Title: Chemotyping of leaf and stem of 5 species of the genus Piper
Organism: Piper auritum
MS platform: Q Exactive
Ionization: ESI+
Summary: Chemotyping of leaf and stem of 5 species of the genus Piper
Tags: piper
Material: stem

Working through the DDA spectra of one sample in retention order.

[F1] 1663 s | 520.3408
184.0735 999 C5H15NO4P+
104.1075 824 C5H14NO+
520.3401 581 C26H51NO7P+ (precursor)
86.0970 122 C5H12N+
502.3290 100 C26H49NO6P+ loss of H2O
-> LPC 18:2, C26H50NO7P, [M+H]+; lysophosphatidylcholine by its class-specific fragments.

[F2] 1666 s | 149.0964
107.0496 999 C7H7O+ loss of C3H6
79.0549 250 C6H7+ loss of C4H6O
93.0704 235 C7H9+ loss of C3H4O
149.0963 209 C10H13O+ (precursor)
55.0550 139 C4H7+ loss of C6H6O
131.0857 125 C10H11+ loss of H2O
121.1014 87 C9H13+ loss of CO
91.0547 53 C7H7+ loss of C3H6O
73.0655 48 C4H9O+ loss of C6H4
59.0500 46 C3H7O+ loss of C7H6
-> Ion formula C10H13O+; adduct and structure open.

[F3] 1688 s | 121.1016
93.0704 999 C7H9+ loss of C2H4
79.0549 932 C6H7+ loss of C3H6
121.1015 410 C9H13+ (precursor)
91.0548 116 C7H7+ loss of C2H6
55.0550 95 C4H7+ loss of C5H6
105.0703 89 C8H9+ loss of CH4
95.0497 68
-> Ion formula C9H13+; adduct and structure open.

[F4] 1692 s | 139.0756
79.0549 999 C6H7+ loss of C2H4O2
107.0496 128 C7H7O+ loss of CH4O
56.9656 116
139.0756 80 C8H11O2+ (precursor)
111.0809 41 C7H11O+ loss of CO
-> Ion formula C8H11O2+; adduct and structure open.
Chance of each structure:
  methyl cyclohexa-2,5-diene-1-carboxylate, COC(=O)C1C=CCC=C1 as [M+H]+: 0.18
  methyl (1S,6S)-6-hydroxycyclohex-3-ene-1-carboxylate, COC(=O)C1CC=CCC1O as [M+H-H2O]+: 0.04
  none of these: 0.78

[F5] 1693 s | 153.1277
153.1276 999 C10H17O+ (precursor)
93.0704 694 C7H9+ loss of C3H8O
79.0549 678 C6H7+ loss of C4H10O
121.1015 583 C9H13+ loss of CH4O
97.0654 428 C6H9O+ loss of C4H8
89.0026 263
111.0808 246 C7H11O+ loss of C3H6
112.0185 197
81.0705 189 C6H9+ loss of C4H8O
98.0077 135
101.0117 127
67.0549 106 C5H7+ loss of C5H10O
73.0655 77 C4H9O+ loss of C6H8
87.0810 60 C5H11O+ loss of C5H6
123.1173 59 C9H15+ loss of CH2O
95.0861 55 C7H11+ loss of C3H6O
130.0172 51
59.0499 48 C3H7O+ loss of C7H10
117.9599 47
55.0551 34 C4H7+ loss of C6H10O
85.0653 32 C5H9O+ loss of C5H8
100.0144 32
-> Ion formula C10H17O+; adduct and structure open.

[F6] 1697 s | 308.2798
89.0603 999
151.0967 955 C6H15O4+
291.2533 819 C16H35O4+ loss of NH3
133.0862 317
71.0863 229 C5H11+
85.1018 224 C6H13+
57.0707 151 C4H9+
107.0708 61 C4H11O3+
101.0603 46 C5H9O2+
229.2168 41 C14H29O2+ loss of C2H9NO2
-> Ion C16H38NO4+, likely [M+NH4]+ of C16H34O4; structure open. Class: Organooxygen compounds.
Chance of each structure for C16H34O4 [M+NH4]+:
  2-[2-(2-decoxyethoxy)ethoxy]ethanol, CCCCCCCCCCOCCOCCOCCO: 0.49
  2-[2-[2-(8-methylnonoxy)ethoxy]ethoxy]ethanol, CC(C)CCCCCCCOCCOCCOCCO: 0.14
  2-[2-[2-(3-methylnonoxy)ethoxy]ethoxy]ethanol, CCCCCCC(C)CCOCCOCCOCCO: 0.06
  2-[2-[2-(7-methylnonoxy)ethoxy]ethoxy]ethanol, CCC(C)CCCCCCOCCOCCOCCO: 0.04
  none of these: 0.27

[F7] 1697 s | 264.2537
107.0707 999 C4H11O3+
89.0603 573
247.2269 298 C14H31O3+ loss of NH3
85.1018 238 C6H13+
71.0862 212 C5H11+
57.0707 150 C4H9+
122.0684 46
148.0839 40
-> Ion C14H34NO3+, likely [M+NH4]+ of C14H30O3; structure open.
Chance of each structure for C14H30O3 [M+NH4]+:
  2-(2-decoxyethoxy)ethanol, CCCCCCCCCCOCCOCCO: 0.24
  2-[2-(8-methylnonoxy)ethoxy]ethanol, CC(C)CCCCCCCOCCOCCO: 0.08
  2-[2-(7-methylnonoxy)ethoxy]ethanol, CCC(C)CCCCCCOCCOCCO: 0.04
  none of these: 0.64

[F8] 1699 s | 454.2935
313.2738 999 C19H37O3+
62.0608 258 C2H8NO+
226.2163 215 C14H28NO+
436.2832 195 C21H43NO6P+ loss of H2O
454.2937 140 C21H45NO7P+ (precursor)
393.2380 101
413.2671 93 C19H42O7P+ loss of C2H3N
282.2792 65 C18H36NO+
227.2197 62
437.3481 59
155.0108 52 C3H8O5P+
229.0864 51
-> Lipid: LPE 16:0 (C21H44NO7P, [M+H]+).

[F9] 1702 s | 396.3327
379.3057 999 C20H43O6+ loss of NH3
89.0603 832 C4H9O2+
133.0861 470 C6H13O3+
85.1018 212 C6H13+
71.0862 196 C5H11+
239.1491 183 C10H23O6+
57.0707 123 C4H9+
177.1123 112 C8H17O4+
229.2161 70
73.0655 45 C4H9O+
101.0600 45 C5H9O2+
-> Ion C20H46NO6+, likely [M+NH4]+ of C20H42O6; structure open. Class: Organooxygen compounds.
Chance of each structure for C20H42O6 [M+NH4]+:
  2-[2-[2-[2-(2-decoxyethoxy)ethoxy]ethoxy]ethoxy]ethanol, CCCCCCCCCCOCCOCCOCCOCCOCCO: 0.52
  CCCCC(C)CCCCOCCOCCOCCOCCOCCO: 0.06
  CCCCCCC(C)CCOCCOCCOCCOCCOCCO: 0.05
  CC(C)CCCCCCCOCCOCCOCCOCCOCCO: 0.04
  CCCCCC(C)CCCOCCOCCOCCOCCOCCO: 0.04
  none of these: 0.29

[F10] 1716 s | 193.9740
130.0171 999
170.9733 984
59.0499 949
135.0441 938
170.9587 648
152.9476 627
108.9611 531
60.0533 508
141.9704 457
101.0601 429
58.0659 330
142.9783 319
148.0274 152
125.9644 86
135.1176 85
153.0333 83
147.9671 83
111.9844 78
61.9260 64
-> No annotation.

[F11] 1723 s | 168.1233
89.0603 999 C4H9O2+ loss of C2H9NO2
84.9603 963
151.0966 629 C6H15O4+ loss of NH3
85.9636 209
102.9706 149
133.0860 121 C6H13O3+ loss of H2O + NH3
126.9724 59
107.0708 49 C4H11O3+ loss of C2H7NO
125.9865 47
143.9967 45
120.9809 43
-> Ion C6H18NO4+, likely [M+NH4]+ of C6H14O4; structure open. Class: Organooxygen compounds.
Chance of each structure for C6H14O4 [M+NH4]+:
  Triethylene glycol, OCCOCCOCCO: 0.53
  none of these: 0.47

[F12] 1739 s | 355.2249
199.0731 999 C6H16O5P+
355.2241 519 C16H36O6P+ (precursor)
255.1356 478 C10H24O5P+
101.0965 325 C6H13O+
57.0706 291 C4H9+
299.1613 182 C12H28O6P+ loss of C4H8
83.0861 152 C6H11+
98.9846 136 H4O4P+
55.0550 131 C4H7+
143.0105 95 C2H8O5P+
272.8766 73
308.9004 70
-> Ion C16H36O6P+, likely [M+H]+ of C16H35O6P; structure open. Class: Organic phosphoric acids and derivatives.
Chance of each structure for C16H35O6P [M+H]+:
  CCCCOCCOP(=O)(OCCCC)OCCOCCCC (in silico): 0.22
  none of these: 0.78

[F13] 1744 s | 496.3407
184.0735 999 C5H15NO4P+
104.1074 903 C5H14NO+
496.3399 658 C24H51NO7P+ (precursor)
86.0970 125 C5H12N+
478.3293 103 C24H49NO6P+ loss of H2O
-> LPC 16:0, C24H50NO7P, [M+H]+; lysophosphatidylcholine by its class-specific fragments.

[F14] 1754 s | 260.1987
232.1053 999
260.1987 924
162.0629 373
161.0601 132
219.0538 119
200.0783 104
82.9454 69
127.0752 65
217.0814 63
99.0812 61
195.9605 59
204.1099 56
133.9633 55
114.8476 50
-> Unknown.

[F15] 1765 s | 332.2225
332.2221 999 C20H30NO3+ (precursor)
86.0970 455 C5H12N+
135.0442 449 C8H7O2+
259.1327 73 C16H19O3+ loss of C4H11N
149.0235 52 C8H5O3+
74.0972 47 C4H12N+
161.0598 44 C10H9O2+
123.0442 38 C7H7O2+
149.0598 33 C9H9O2+
231.1377 30 C15H19O2+
57.0706 25 C4H9+
-> Ion formula C20H30NO3+; adduct and structure open. Class: Benzodioxoles.

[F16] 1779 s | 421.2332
421.2327 999 C18H39NaO7P+ (precursor)
146.9819 184 C2H5NaO4P+
321.1439 180 C12H27NaO6P+
221.0549 50 C6H15NaO5P+
203.0442 33 C6H13NaO4P+
-> Ion C18H39NaO7P+, likely [M+Na]+ of C18H39O7P; structure open. Class: Organic phosphoric acids and derivatives.
Chance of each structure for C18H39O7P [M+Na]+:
  Tri(butoxyethyl)phosphate, CCCCOCCOP(=O)(OCCOCCCC)OCCOCCCC: 0.17
  none of these: 0.83

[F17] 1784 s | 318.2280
129.0549 999 C6H9O3+
241.1799 388 C14H25O3+ loss of C2H7NO2
189.0760 320 C8H13O5+
143.0704 120 C7H11O3+
301.2014 115 C16H29O5+ loss of NH3
71.0863 73 C5H11+
-> Ion formula C16H32NO5+; adduct and structure open.

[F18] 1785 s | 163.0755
105.0339 999 C7H5O+ loss of C3H6O
163.0754 391 C10H11O2+ (precursor)
139.9823 148
89.0603 61
-> Ion formula C10H11O2+; adduct and structure open.
Chance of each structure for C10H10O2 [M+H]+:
  Allyl benzoate, C=CCOC(=O)c1ccccc1: 0.30
  Benzoylacetone, CC(=O)CC(=O)c1ccccc1: 0.04
  none of these: 0.66

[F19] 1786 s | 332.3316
332.3312 999 C23H42N+ (precursor)
91.0548 159 C7H7+
240.2687 121 C16H34N+ loss of C7H8
58.0659 54 C3H8N+
149.0599 52
98.9846 8
100.1124 7 C6H14N+
-> [M]+ of C23H42N: Benzyl-dimethyl-tetradecylammonium, CCCCCCCCCCCCCC[N+](C)(C)Cc1ccccc1, or an isomer much like it.
Chance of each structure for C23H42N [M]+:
  Benzyl-dimethyl-tetradecylammonium, CCCCCCCCCCCCCC[N+](C)(C)Cc1ccccc1: 0.94
  none of these: 0.06

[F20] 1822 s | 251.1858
59.0500 999 C3H7O+
117.0914 281 C6H13O2+
57.0707 215 C4H9+
95.0861 213 C7H11+
96.0895 171
81.0706 170 C6H9+
234.1203 145
107.0496 120 C7H7O+
109.1017 116 C8H13+
82.0739 116
67.0550 113 C5H7+
108.0529 106
58.0741 92
110.1049 78
74.0972 70
178.1311 69
57.0343 62 C3H5O+
188.1161 59
177.1277 53
152.1519 50
68.0583 48
83.0861 46 C6H11+
-> Ion C12H27O5+, likely [M+H]+ of C12H26O5; structure open.
Chance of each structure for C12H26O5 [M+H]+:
  Tetrapropylene glycol, CC(O)COC(C)COC(C)COC(C)CO: 0.28
  CC(O)COC(C)COCC(C)OCC(C)O: 0.04
  3-[3-[3-(3-hydroxypropoxy)propoxy]propoxy]propan-1-ol, OCCCOCCCOCCCOCCCO: 0.03
  none of these: 0.65

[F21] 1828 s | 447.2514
335.2583 999 C21H35O3+
81.0705 149 C6H9+
169.0262 131 C4H10O5P+
95.0861 122 C7H11+
113.0002 108 CH6O4P+
67.0549 92 C5H7+
261.2212 92 C18H29O+
109.1017 87 C8H13+
93.0704 74 C7H9+
149.0234 70 C8H5O3+
107.0861 67 C8H11+
121.1015 63 C9H13+
187.0364 54 C4H12O6P+
135.1169 48 C10H15+
243.2103 45 C18H27+
-> Ion C22H40O7P+, likely [M+H]+ of C22H39O7P; structure open. Class: Glycerophospholipids.
Chance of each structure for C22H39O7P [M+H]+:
  CCC=CCC=CCC=CCCCCCCCC(=O)OCC(O)COP(=O)(O)OC (in silico): 0.11
  CCC=CCC=CCC=CCCCCCCCC(=O)OC(CO)COP(=O)(O)OC (in silico): 0.04
  none of these: 0.85

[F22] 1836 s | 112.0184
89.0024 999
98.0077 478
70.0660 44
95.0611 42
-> No confident match or formula.

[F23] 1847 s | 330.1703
91.0548 999 C7H7+
149.0235 529 C8H5O3+
205.0861 139 C12H13O3+
313.1434 40 C19H21O4+ loss of NH3
-> Ion formula C19H24NO4+; adduct and structure open. Class: Benzene and substituted derivatives.

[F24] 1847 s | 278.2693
107.0707 999 C4H11O3+
89.0603 600
261.2425 355 C15H33O3+ loss of NH3
71.0862 181 C5H11+
85.1018 178 C6H13+
57.0707 173 C4H9+
162.0630 66
135.0442 53
136.0478 49
80.9485 46
233.1169 44
213.9228 40
-> Ion C15H36NO3+, likely [M+NH4]+ of C15H32O3; structure open. Class: Organooxygen compounds.
Chance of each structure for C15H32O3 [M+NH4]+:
  2-(2-undecoxyethoxy)ethanol, CCCCCCCCCCCOCCOCCO: 0.40
  2-[2-(9-methyldecoxy)ethoxy]ethanol, CC(C)CCCCCCCCOCCOCCO: 0.05
  none of these: 0.55

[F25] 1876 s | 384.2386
101.0966 999 C6H13O+
249.1124 539
57.0707 216 C4H9+
55.0550 214 C4H7+
83.0862 210 C6H11+
59.0500 71 C3H7O+
142.1227 46
-> [M+NH4]+ of C20H30O6: Bis(2-butoxyethyl) phthalate, CCCCOCCOC(=O)c1ccccc1C(=O)OCCOCCCC, or an isomer much like it. Class: Benzene and substituted derivatives.
Chance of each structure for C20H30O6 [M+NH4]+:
  Bis(2-butoxyethyl) phthalate, CCCCOCCOC(=O)c1ccccc1C(=O)OCCOCCCC: 0.26
  none of these: 0.74
